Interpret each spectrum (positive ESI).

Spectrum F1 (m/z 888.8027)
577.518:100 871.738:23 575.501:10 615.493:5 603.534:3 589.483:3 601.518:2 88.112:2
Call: Likely formula C56H102O6 ([M+NH4]+, ion C56H106NO6+). (p = 0.91). Eluted at 10.0 min.

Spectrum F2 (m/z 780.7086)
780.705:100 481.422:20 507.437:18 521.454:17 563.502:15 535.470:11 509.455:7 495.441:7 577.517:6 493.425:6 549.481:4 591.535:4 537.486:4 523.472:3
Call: Main product ions: 563.502 C36H67O4+, 535.470 C34H63O4+, 521.454 C33H61O4+, 509.455 C32H61O4+, 507.437 C32H59O4+, 481.422 C30H57O4+. Lipid: TG 45:1 (C48H90O6, [M+NH4]+). Sum composition; the individual chains are not resolved. Eluted at 10.0 min.

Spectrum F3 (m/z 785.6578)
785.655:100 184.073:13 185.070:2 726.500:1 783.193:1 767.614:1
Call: Fragments are those of a sphingomyelin. Mass fits SM 40:2;O2, C45H89N2O6P, as [M+H]+. Eluted at 10.0 min.

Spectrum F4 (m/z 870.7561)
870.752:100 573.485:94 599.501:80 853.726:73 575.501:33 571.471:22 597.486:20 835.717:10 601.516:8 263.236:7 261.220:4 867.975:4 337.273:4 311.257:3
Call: triacylglycerol; TG 52:5; C55H96O6; [M+NH4]+. Eluted at 10.0 min.

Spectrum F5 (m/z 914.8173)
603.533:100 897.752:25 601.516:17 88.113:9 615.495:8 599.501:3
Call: Likely formula C58H104O6 ([M+NH4]+, ion C58H108NO6+). Likely class: Glycerolipids. (p = 0.99). Eluted at 10.0 min.

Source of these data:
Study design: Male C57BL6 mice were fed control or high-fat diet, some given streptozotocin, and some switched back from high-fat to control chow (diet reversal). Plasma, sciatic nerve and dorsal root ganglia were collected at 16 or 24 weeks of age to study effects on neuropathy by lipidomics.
Sample metadata: run type: pooled QC
Dataset: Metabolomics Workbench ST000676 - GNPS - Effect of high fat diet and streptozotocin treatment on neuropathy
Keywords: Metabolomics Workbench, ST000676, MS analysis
